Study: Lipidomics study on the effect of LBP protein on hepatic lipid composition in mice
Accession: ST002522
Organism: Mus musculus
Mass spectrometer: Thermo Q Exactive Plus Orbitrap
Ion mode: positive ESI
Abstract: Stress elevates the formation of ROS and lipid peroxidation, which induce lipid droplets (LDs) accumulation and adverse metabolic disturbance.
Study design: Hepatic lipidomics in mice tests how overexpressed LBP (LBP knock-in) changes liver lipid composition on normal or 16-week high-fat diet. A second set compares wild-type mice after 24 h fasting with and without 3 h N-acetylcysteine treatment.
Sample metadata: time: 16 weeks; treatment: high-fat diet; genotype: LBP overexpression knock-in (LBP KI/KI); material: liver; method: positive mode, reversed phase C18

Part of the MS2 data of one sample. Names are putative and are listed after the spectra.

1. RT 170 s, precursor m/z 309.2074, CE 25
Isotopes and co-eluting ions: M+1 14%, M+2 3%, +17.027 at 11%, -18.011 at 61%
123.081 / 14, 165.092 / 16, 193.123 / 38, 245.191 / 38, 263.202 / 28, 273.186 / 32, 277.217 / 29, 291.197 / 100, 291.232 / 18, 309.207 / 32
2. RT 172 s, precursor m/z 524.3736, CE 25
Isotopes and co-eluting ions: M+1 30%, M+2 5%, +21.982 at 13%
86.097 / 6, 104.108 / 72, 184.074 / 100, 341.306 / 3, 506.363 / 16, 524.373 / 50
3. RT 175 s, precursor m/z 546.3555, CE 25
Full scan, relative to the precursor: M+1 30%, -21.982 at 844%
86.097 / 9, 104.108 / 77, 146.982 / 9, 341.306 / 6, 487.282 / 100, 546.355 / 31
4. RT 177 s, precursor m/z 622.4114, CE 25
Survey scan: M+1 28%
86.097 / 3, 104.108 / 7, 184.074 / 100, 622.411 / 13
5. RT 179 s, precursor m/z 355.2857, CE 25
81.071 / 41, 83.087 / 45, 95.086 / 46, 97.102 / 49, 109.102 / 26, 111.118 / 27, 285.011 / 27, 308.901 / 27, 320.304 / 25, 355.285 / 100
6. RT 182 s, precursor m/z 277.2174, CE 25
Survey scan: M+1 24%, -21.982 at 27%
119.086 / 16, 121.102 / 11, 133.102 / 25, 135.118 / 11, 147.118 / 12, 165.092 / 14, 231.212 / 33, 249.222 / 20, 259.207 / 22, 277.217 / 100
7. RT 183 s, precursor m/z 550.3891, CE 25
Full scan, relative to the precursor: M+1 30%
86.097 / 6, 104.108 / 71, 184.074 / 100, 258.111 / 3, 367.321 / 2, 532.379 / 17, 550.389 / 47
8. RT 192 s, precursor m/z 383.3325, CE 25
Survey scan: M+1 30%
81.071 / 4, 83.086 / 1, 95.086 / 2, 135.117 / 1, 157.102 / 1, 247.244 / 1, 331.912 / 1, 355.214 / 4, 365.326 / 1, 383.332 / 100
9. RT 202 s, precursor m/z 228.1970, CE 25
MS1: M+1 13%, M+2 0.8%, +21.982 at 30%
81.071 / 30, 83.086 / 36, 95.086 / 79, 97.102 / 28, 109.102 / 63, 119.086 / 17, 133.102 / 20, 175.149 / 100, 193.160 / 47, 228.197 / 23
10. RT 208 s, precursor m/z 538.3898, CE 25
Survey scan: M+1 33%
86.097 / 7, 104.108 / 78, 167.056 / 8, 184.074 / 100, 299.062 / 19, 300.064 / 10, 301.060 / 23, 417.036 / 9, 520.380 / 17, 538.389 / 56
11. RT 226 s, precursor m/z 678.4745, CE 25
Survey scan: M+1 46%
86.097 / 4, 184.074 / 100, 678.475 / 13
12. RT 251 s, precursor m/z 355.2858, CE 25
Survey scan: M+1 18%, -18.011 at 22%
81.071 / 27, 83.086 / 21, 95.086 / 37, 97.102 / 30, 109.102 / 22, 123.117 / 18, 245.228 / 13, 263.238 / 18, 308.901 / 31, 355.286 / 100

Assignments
1 (309.2074): Ion formula C18H29O4+; adduct and structure open.
Assigned peaks: 309.207 C18H29O4+ precursor; 291.197 C18H27O3+ (H2O lost); 273.186 C18H25O2+ (2 H2O lost); 263.202 C17H27O2+ (CH2O2 lost); 245.191 C17H25O+ (CH2O2 + H2O lost); 193.123 C12H17O2+; 165.092 C10H13O2+; 123.081 C8H11O+
2 (524.3736): Fragments are those of a lysophosphatidylcholine. Mass fits LPC 18:0, C26H54NO7P, as [M+H]+.
Assigned peaks: 524.373 C26H55NO7P+ precursor; 506.363 C26H53NO6P+ (H2O lost); 184.074 C5H15NO4P+; 104.108 C5H14NO+; 86.097 C5H12N+
3 (546.3555): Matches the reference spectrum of LPC 18:0: C26H54NO7P, ion [M+Na]+.
Assigned peaks: 546.355 C26H54NNaO7P+ precursor; 146.982 C2H5NaO4P+; 104.108 C5H14NO+
4 (622.4114): C31H61NO9P+; most likely C31H61NO9P as [M]+. No structure assigned. Confidence 0.94.
Assigned peaks: 622.411 C31H61NO9P+ precursor; 184.074 C5H15NO4P+; 104.108 C5H14NO+
5 (355.2857): Ion formula C21H39O4+; adduct and structure open. Confidence 0.99.
Assigned peaks: 355.285 C21H39O4+ precursor; 111.118 C8H15+; 109.102 C8H13+; 97.102 C7H13+; 95.086 C7H11+; 83.087 C6H11+; 81.071 C6H9+
6 (277.2174): Ion formula C18H29O2+; adduct and structure open. Possibly formed in the source.
Assigned peaks: 277.217 C18H29O2+ precursor; 259.207 C18H27O+ (H2O lost); 249.222 C17H29O+ (CO lost); 231.212 C17H27+ (CH2O2 lost); 165.092 C10H13O2+; 147.118 C11H15+; 135.118 C10H15+; 133.102 C10H13+; 119.086 C9H11+
7 (550.3891): LPC 20:1, C28H56NO7P, [M+H]+; lysophosphatidylcholine by its class-specific fragments.
Assigned peaks: 550.389 C28H57NO7P+ precursor; 532.379 C28H55NO6P+ (H2O lost); 184.074 C5H15NO4P+; 104.108 C5H14NO+; 86.097 C5H12N+
8 (383.3325): Ion formula C27H43O+; adduct and structure open. Confidence 0.91.
Assigned peaks: 383.332 C27H43O+ precursor; 247.244 C18H31+; 157.102 C12H13+; 135.117 C10H15+; 95.086 C7H11+; 83.086 C6H11+; 81.071 C6H9+
Possible structures (probability): 3,5-cholestadien-7-one, CC(C)CCCC(C)C1CCC2C3C(=O)C=C4C=CCCC4(C)C3CCC12C as [M+H]+, p=0.37; CC(C)CCCC(C)C1CCC2C3=CC=C4CC(=O)CCC4(C)C3CCC21C as [M+H]+, p=0.10; CC(C)CCCC(C)C1CCC2C3C(C=O)=C4C=CCCC4(C)C3CCC12C as [M+H]+, p=0.08; CC1=C(C#CC2=CCCC3(C)C2CCC3C(C)CCCC(C)C)CC(O)CC1 as [M+H]+, p=0.07; 7-Oxocholesterol, CC(C)CCCC(C)C1CCC2C3C(=O)C=C4CC(O)CCC4(C)C3CCC12C as [M+H-H2O]+, p=0.03; none of these, p=0.35
9 (228.1970): Ion formula C13H26NO2+; adduct and structure open.
Assigned peaks: 228.197 C13H26NO2+ precursor; 193.160 C13H21O+ (H2O + NH3 lost); 175.149 C13H19+ (2 H2O + NH3 lost); 133.102 C10H13+ (C3H13NO2 lost); 119.086 C9H11+; 109.102 C8H13+; 97.102 C7H13+; 95.086 C7H11+; 83.086 C6H11+; 81.071 C6H9+
10 (538.3898): Lipid: LPC 19:0 (C27H56NO7P, [M+H]+).
Assigned peaks: 538.389 C27H57NO7P+ precursor; 520.380 C27H55NO6P+ (H2O lost); 184.074 C5H15NO4P+; 104.108 C5H14NO+; 86.097 C5H12N+
11 (678.4745): Ion formula C35H69NO9P+; adduct and structure open.
Assigned peaks: 678.475 C35H69NO9P+ precursor; 184.074 C5H15NO4P+; 86.097 C5H12N+
12 (355.2858): Ion formula C21H39O4+; adduct and structure open. Confidence 0.99.
Assigned peaks: 355.286 C21H39O4+ precursor; 245.228 C18H29+; 123.117 C9H15+; 109.102 C8H13+; 97.102 C7H13+; 95.086 C7H11+; 83.086 C6H11+; 81.071 C6H9+
